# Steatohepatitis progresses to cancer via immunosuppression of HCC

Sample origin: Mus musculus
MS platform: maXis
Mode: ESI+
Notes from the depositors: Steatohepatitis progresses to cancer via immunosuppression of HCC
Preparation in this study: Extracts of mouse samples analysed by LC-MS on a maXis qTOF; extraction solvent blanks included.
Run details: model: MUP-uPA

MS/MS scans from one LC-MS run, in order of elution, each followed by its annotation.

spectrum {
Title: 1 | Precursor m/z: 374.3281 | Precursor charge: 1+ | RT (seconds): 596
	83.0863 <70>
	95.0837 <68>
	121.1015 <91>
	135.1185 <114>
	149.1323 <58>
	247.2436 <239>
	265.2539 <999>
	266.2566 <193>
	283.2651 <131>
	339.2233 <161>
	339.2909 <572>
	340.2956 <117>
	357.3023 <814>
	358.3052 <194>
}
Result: Lipid MG 18:1 (C21H40O4, [M+NH4]+); chains and positions are not fixed.
Fragment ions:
- 83.0863 C6H11+
- 121.1015 C9H13+
- 135.1185 C10H15+
- 149.1323 C11H17+
- 247.2436 C18H31+
- 265.2539 C18H33O+
- 283.2651 C18H35O2+
- 339.2909 C21H39O3+
- 357.3023 C21H41O4+

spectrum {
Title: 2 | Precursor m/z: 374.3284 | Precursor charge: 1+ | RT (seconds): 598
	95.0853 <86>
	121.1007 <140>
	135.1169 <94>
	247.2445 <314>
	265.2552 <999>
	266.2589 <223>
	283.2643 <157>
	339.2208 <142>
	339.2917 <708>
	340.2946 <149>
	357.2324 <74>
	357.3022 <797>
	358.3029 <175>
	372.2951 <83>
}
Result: Lipid MG 18:1 (C21H40O4, [M+NH4]+); chains and positions are not fixed.
Fragment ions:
- 95.0853 C7H11+
- 121.1007 C9H13+
- 135.1169 C10H15+
- 247.2445 C18H31+
- 265.2552 C18H33O+
- 283.2643 C18H35O2+
- 339.2917 C21H39O3+
- 357.3022 C21H41O4+

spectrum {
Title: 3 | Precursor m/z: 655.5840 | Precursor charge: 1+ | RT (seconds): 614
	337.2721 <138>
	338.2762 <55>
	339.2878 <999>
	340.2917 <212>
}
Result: Composition C38H80NaO6+; not identified further.

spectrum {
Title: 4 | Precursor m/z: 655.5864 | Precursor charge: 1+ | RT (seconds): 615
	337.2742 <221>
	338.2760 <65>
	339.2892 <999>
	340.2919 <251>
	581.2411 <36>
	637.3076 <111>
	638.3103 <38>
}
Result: Composition C38H80NaO6+; not identified further.

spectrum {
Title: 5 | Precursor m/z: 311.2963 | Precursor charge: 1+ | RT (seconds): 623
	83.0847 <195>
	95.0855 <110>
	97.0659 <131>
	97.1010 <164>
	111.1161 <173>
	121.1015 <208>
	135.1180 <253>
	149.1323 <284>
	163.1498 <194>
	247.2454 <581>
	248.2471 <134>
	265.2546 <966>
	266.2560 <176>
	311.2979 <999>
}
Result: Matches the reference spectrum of FA 18:1 ethyl ester: C20H38O2, ion [M+H]+. The chain is known only by its carbons and double bonds. Class: fatty acid ester.
Fragment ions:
- 83.0847 C6H11+
- 95.0855 C7H11+
- 97.0659 C6H9O+
- 97.1010 C7H13+
- 111.1161 C8H15+
- 121.1015 C9H13+
- 135.1180 C10H15+
- 149.1323 C11H17+
- 163.1498 C12H19+
- 247.2454 C18H31+
- 265.2546 C18H33O+
- 311.2979 precursor

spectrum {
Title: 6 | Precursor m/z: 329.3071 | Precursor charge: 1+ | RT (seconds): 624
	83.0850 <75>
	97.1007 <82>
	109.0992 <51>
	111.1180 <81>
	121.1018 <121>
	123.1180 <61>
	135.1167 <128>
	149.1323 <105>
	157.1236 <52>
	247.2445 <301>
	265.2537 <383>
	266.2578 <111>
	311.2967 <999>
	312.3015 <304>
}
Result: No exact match. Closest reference: Methyl 12-hydroxyoctadecanoate, CCCCCCC(O)CCCCCCCCCCC(=O)OC ([M+H]+ 315.2894), shifted by +14.0157 (+CH2). (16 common, 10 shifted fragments) That gives C20H40O3 ([M+H]+). Treat the relationship as a lead only.
Fragment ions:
- 83.0850 C6H11+
- 97.1007 C7H13+
- 111.1180 C8H15+
- 121.1018 C9H13+
- 123.1180 C9H15+
- 135.1167 C10H15+
- 149.1323 C11H17+
- 157.1236 C9H17O2+
- 247.2445 C18H31+
- 265.2537 C18H33O+
- 311.2967 C20H39O2+

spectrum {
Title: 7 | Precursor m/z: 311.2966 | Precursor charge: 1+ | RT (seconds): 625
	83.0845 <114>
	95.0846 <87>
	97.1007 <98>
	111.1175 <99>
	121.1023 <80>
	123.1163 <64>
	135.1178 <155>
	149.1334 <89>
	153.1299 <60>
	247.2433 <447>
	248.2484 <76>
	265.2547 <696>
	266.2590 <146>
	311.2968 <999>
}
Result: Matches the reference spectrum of FA 18:1 ethyl ester: C20H38O2, ion [M+H]+. Double-bond position and branching are not determined. Co-elutes with 6, which gives this ion as a fragment: possibly formed in the source.
Fragment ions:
- 83.0845 C6H11+
- 95.0846 C7H11+
- 97.1007 C7H13+
- 111.1175 C8H15+
- 121.1023 C9H13+
- 123.1163 C9H15+
- 135.1178 C10H15+
- 149.1334 C11H17+
- 247.2433 C18H31+
- 265.2547 C18H33O+
- 311.2968 precursor

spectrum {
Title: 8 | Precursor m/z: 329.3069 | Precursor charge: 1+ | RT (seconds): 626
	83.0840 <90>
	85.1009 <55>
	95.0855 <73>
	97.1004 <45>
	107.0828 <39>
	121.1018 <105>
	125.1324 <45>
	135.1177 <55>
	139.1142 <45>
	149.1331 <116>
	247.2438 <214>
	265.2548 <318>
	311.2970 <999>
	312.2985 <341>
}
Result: C20H41O3+; most likely C20H40O3 as [M+H]+. No structure assigned.
Fragment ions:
- 85.1009 C6H13+
- 95.0855 C7H11+
- 97.1004 C7H13+
- 121.1018 C9H13+
- 125.1324 C9H17+
- 135.1177 C10H15+
- 149.1331 C11H17+
- 247.2438 C18H31+
- 265.2548 C18H33O+
- 311.2970 C20H39O2+
Ranked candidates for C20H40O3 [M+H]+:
- ethyl 12-hydroxyoctadecanoate, CCCCCCC(O)CCCCCCCCCCC(=O)OCC (9%)
- ethyl 10-hydroxyoctadecanoate, CCCCCCCCC(O)CCCCCCCCC(=O)OCC (7%)
- ethyl 9-hydroxyoctadecanoate, CCCCCCCCCC(O)CCCCCCCC(=O)OCC (6%)
- not listed (78%)

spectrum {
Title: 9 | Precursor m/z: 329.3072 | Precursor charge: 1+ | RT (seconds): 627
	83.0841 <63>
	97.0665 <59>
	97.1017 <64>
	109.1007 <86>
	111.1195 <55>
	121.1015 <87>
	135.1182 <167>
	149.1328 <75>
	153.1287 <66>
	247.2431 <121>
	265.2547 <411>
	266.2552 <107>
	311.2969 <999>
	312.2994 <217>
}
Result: Level 3: related to the [M+H]+ ion of Methyl 12-hydroxyoctadecanoate, CCCCCCC(O)CCCCCCCCCCC(=O)OC, with +CH2 (+14.0157 Da). (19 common, 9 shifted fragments) Likely C20H40O3, observed as [M+H]+. The link is tentative.
Fragment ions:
- 97.0665 C6H9O+
- 97.1017 C7H13+
- 109.1007 C8H13+
- 121.1015 C9H13+
- 135.1182 C10H15+
- 149.1328 C11H17+
- 153.1287 C10H17O+
- 247.2431 C18H31+
- 265.2547 C18H33O+
- 311.2969 C20H39O2+

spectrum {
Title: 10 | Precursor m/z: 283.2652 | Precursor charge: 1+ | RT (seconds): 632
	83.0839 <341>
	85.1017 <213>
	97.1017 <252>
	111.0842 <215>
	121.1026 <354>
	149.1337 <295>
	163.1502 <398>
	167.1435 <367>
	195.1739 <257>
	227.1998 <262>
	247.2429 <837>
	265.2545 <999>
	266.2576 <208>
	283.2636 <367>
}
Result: Composition C18H35O2+; not identified further.
Fragment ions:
- 85.1017 C6H13+
- 97.1017 C7H13+
- 121.1026 C9H13+
- 149.1337 C11H17+
- 167.1435 C11H19O+
- 195.1739 C13H23O+
- 227.1998 C14H27O2+
- 247.2429 C18H31+
- 265.2545 C18H33O+
- 283.2636 precursor

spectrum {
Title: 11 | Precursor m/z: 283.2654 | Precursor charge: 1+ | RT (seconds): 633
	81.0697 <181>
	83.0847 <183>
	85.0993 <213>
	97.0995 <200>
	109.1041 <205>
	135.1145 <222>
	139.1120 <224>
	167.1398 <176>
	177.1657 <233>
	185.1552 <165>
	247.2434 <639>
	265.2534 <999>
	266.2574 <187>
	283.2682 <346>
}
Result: Composition C18H35O2+; not identified further.
Fragment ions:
- 81.0697 C6H9+
- 83.0847 C6H11+
- 139.1120 C9H15O+
- 185.1552 C11H21O2+
- 247.2434 C18H31+
- 265.2534 C18H33O+

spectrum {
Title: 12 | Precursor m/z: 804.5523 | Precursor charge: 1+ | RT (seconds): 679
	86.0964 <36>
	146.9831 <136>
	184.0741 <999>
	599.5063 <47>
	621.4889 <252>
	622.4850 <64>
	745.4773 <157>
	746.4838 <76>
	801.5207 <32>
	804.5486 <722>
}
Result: Composition C44H80NNaO8P+; not identified further.
Fragment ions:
- 745.4773 C41H71NaO8P+
- 746.4838 C40H70NNaO8P+
- 804.5486 precursor

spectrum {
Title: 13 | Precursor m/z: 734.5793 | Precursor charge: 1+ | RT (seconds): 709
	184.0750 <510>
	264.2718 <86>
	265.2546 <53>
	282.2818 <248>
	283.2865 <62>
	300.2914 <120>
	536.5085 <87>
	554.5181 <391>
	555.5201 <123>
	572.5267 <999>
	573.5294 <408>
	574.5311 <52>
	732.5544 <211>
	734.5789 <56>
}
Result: Ion C40H80NO10+; neutral C40H79NO10, RDBE 2; structure open.
Fragment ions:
- 184.0750 C12H10NO+
- 264.2718 C18H34N+
- 265.2546 C18H33O+
- 282.2818 C18H36NO+
- 300.2914 C18H38NO2+
- 536.5085 C34H66NO3+
- 554.5181 C34H68NO4+
- 572.5267 C34H70NO5+
- 734.5789 precursor

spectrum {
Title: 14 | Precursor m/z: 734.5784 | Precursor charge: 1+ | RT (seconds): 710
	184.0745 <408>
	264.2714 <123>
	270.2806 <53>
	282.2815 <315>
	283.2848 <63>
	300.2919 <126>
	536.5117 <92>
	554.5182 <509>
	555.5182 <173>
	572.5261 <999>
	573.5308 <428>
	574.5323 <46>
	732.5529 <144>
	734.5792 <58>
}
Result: Formula only (level 4): C40H79NO10, [M+H]+.
Fragment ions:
- 264.2714 C18H34N+
- 270.2806 C17H36NO+
- 282.2815 C18H36NO+
- 300.2919 C18H38NO2+
- 554.5182 C34H68NO4+
- 555.5182 C38H67O2+
- 572.5261 C34H70NO5+
- 734.5792 precursor

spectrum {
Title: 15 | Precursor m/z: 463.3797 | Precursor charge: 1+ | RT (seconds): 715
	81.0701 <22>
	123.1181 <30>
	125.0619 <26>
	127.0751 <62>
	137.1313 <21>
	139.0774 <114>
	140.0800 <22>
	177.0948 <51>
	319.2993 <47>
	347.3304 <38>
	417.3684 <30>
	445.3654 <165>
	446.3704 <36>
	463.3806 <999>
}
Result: Best ion formula, uncertain: C29H51O4+.
Fragment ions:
- 81.0701 C6H9+
- 123.1181 C9H15+
- 127.0751 C7H11O2+
- 139.0774 C8H11O2+
- 319.2993 C22H39O+
- 347.3304 C24H43O+
- 445.3654 C29H49O3+
- 463.3806 precursor

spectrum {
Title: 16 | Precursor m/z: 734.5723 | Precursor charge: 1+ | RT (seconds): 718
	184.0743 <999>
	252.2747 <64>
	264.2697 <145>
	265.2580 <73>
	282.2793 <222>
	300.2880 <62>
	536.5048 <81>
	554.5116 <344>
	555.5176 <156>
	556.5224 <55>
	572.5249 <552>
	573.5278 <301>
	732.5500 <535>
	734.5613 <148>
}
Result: Fragments are those of a phosphatidylcholine. Mass fits PC 32:0, C40H80NO8P, as [M+H]+.
Fragment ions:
- 184.0743 C5H15NO4P+
- 264.2697 C18H34N+
- 282.2793 C18H36NO+
- 300.2880 C18H38NO2+
- 536.5048 C34H66NO3+
- 573.5278 C38H69O3+

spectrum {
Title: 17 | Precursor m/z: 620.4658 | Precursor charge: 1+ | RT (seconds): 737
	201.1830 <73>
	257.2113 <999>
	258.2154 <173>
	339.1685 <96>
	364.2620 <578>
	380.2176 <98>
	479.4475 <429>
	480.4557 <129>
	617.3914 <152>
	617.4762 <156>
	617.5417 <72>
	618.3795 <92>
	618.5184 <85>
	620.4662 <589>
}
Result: C33H67NO7P+; most likely C33H66NO7P as [M+H]+. No structure assigned.
Fragment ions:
- 257.2113 C15H29O3+
- 364.2620 C18H39NO4P+
- 380.2176 C17H35NO6P+
- 479.4475 C31H59O3+
- 620.4662 precursor

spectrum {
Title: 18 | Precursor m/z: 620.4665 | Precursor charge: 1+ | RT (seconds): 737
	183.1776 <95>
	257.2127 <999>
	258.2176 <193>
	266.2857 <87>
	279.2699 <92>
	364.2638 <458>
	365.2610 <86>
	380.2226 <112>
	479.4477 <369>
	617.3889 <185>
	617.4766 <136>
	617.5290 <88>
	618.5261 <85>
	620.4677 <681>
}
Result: C33H67NO7P+; most likely C33H66NO7P as [M+H]+. No structure assigned. Likely class: Glycerophospholipids.
Fragment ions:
- 257.2127 C15H29O3+
- 266.2857 C18H36N+
- 279.2699 C19H35O+
- 364.2638 C18H39NO4P+
- 380.2226 C17H35NO6P+
- 479.4477 C31H59O3+
- 620.4677 precursor

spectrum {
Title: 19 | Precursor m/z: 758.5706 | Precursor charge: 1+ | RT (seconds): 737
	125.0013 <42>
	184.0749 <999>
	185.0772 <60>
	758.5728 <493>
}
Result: [M+H]+ of PC 34:2, C42H80NO8P (rule-based lipid annotation). Sum composition; the individual chains are not resolved.
Fragment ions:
- 125.0013 C2H6O4P+
- 758.5728 precursor

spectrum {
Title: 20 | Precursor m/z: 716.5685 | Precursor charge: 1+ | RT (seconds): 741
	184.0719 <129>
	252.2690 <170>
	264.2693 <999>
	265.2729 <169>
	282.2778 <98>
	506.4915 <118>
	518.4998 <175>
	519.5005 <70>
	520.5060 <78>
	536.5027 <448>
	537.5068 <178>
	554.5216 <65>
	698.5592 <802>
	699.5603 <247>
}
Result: C40H77NO9, [M+H]+: HexCer 34:1;O3 or an isomer (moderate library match). Sum composition; the individual chains are not resolved. Belongs to hexosylceramide.
Fragment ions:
- 252.2690 C17H34N+
- 264.2693 C18H34N+
- 282.2778 C18H36NO+
- 506.4915 C33H64NO2+
- 518.4998 C34H64NO2+
- 536.5027 C34H66NO3+

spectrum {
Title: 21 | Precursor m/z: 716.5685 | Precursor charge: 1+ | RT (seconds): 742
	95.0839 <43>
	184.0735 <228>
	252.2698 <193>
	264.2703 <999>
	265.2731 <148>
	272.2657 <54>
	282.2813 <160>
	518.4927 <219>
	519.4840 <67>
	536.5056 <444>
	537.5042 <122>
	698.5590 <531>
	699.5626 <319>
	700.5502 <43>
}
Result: C40H78NO9+; most likely C40H77NO9 as [M+H]+. No structure assigned. Likely class: Sphingolipids.
Fragment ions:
- 252.2698 C17H34N+
- 264.2703 C18H34N+
- 282.2813 C18H36NO+
- 518.4927 C34H64NO2+
- 519.4840 C34H63O3+
- 536.5056 C34H66NO3+
- 537.5042 C38H65O+
- 698.5590 C40H76NO8+

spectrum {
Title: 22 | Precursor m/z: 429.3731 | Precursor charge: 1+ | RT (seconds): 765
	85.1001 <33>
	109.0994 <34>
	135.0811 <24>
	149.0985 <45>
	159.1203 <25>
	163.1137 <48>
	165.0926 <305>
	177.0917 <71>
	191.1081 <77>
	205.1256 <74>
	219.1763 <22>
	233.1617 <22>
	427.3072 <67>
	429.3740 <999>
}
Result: Composition C29H49O2+; not identified further. Likely class: Prenol lipids.
Fragment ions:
- 85.1001 C6H13+
- 135.0811 C9H11O+
- 163.1137 C11H15O+
- 165.0926 C10H13O2+
- 177.0917 C11H13O2+
- 191.1081 C12H15O2+
- 219.1763 C15H23O+
- 429.3740 precursor
Ranked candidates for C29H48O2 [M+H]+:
- Cc1c(C)c2c(c(C)c1O)CCC(C)(C=CCC(C)CCCC(C)CCCC(C)C)O2 (26%)
- not listed (74%)

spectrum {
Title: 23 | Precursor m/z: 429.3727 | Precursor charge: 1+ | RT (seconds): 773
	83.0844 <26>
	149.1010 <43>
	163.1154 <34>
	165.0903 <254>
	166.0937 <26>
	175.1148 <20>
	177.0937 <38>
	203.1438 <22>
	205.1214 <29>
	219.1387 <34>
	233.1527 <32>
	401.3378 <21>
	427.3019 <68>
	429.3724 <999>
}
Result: Composition C29H49O2+; not identified further.
Fragment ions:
- 83.0844 C6H11+
- 165.0903 C10H13O2+
- 203.1438 C14H19O+
- 205.1214 C13H17O2+
- 219.1387 C14H19O2+
- 233.1527 C15H21O2+
- 429.3724 precursor

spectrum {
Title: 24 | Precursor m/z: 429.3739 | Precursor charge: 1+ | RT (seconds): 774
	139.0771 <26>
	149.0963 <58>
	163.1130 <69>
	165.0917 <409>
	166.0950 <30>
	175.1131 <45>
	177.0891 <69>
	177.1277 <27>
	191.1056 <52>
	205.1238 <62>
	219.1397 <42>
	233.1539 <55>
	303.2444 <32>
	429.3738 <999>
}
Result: Composition C29H49O2+; not identified further. Likely class: Prenol lipids.
Fragment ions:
- 139.0771 C8H11O2+
- 149.0963 C10H13O+
- 163.1130 C11H15O+
- 165.0917 C10H13O2+
- 175.1131 C12H15O+
- 177.1277 C12H17O+
- 191.1056 C12H15O2+
- 205.1238 C13H17O2+
- 219.1397 C14H19O2+
- 233.1539 C15H21O2+
- 429.3738 precursor
Ranked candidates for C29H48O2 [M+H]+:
- Cc1c(C)c2c(c(C)c1O)CCC(C)(C=CCC(C)CCCC(C)CCCC(C)C)O2 (26%)
- not listed (74%)

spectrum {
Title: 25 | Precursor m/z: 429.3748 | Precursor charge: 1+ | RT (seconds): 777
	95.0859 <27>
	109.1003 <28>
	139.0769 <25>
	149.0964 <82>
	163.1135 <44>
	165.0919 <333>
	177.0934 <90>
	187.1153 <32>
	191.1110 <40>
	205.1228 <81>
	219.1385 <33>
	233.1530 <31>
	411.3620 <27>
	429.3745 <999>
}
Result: Composition C29H49O2+; not identified further. Likely class: Prenol lipids.
Fragment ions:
- 95.0859 C7H11+
- 109.1003 C8H13+
- 139.0769 C8H11O2+
- 149.0964 C10H13O+
- 163.1135 C11H15O+
- 165.0919 C10H13O2+
- 177.0934 C11H13O2+
- 205.1228 C13H17O2+
- 219.1385 C14H19O2+
- 233.1530 C15H21O2+
- 411.3620 C29H47O+
- 429.3745 precursor

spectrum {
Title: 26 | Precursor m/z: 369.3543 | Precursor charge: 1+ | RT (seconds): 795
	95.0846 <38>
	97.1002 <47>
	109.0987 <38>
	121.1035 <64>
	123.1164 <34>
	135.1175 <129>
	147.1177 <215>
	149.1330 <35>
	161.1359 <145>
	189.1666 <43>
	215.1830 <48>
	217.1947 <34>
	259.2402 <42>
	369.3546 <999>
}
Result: Composition C27H45+; not identified further.
Fragment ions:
- 95.0846 C7H11+
- 97.1002 C7H13+
- 123.1164 C9H15+
- 135.1175 C10H15+
- 147.1177 C11H15+
- 149.1330 C11H17+
- 217.1947 C16H25+
- 369.3546 precursor
Ranked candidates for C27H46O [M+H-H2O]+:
- CC(C)CCCC(C)C1CCC2C3C(O)CC4=CCCCC4(C)C3CCC12C (6%)
- CC(C)CCCC(C)C1CCC2C3CC(O)C4=CCCCC4(C)C3CCC12C (4%)
- not listed (90%)

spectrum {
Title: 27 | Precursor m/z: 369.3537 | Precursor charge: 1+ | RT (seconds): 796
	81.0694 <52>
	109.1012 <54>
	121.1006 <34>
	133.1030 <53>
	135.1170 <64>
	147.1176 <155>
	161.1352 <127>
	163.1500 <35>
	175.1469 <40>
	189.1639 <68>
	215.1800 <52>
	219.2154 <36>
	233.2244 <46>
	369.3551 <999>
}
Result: Composition C27H45+; not identified further.
Fragment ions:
- 81.0694 C6H9+
- 109.1012 C8H13+
- 121.1006 C9H13+
- 133.1030 C10H13+
- 135.1170 C10H15+
- 147.1176 C11H15+
- 163.1500 C12H19+
- 189.1639 C14H21+
- 215.1800 C16H23+
- 369.3551 precursor

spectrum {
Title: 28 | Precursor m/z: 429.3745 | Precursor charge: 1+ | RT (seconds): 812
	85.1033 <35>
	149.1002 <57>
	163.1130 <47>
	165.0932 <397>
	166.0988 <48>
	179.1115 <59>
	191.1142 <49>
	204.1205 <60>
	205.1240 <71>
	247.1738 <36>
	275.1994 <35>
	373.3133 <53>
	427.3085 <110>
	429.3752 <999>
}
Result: Composition C29H49O2+; not identified further.
Fragment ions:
- 163.1130 C11H15O+
- 165.0932 C10H13O2+
- 205.1240 C13H17O2+
- 275.1994 C18H27O2+
- 373.3133 C25H41O2+
- 429.3752 precursor

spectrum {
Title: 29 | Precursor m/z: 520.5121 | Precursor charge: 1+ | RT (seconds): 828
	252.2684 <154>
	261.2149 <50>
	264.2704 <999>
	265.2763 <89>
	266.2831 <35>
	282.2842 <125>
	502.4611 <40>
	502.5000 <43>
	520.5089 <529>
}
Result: Composition C34H66NO2+; not identified further.
Fragment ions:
- 252.2684 C17H34N+
- 264.2704 C18H34N+
- 502.5000 C34H64NO+

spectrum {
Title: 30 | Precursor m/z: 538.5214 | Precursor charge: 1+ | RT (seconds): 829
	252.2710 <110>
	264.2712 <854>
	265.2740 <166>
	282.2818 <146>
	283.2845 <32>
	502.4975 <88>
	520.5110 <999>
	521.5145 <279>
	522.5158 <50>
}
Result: Head-group and chain ions give ceramide: Cer 18:1;O2/16:0, C34H67NO3, [M+H]+.
Fragment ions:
- 252.2710 C17H34N+
- 264.2712 C18H34N+
- 282.2818 C18H36NO+
- 502.4975 C34H64NO+
- 520.5110 C34H66NO2+

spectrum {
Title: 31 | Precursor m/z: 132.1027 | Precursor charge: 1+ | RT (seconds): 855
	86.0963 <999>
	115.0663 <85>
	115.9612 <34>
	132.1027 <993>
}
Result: C6H14NO2+; most likely C6H13NO2 as [M+H]+. No structure assigned.
Fragment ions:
- 86.0963 C5H12N+
- 132.1027 precursor
Ranked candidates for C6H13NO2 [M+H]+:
- Isoleucine, CCC(C)C(N)C(=O)O (30%)
- Leucine, CC(C)CC(N)C(=O)O (5%)
- not listed (65%)
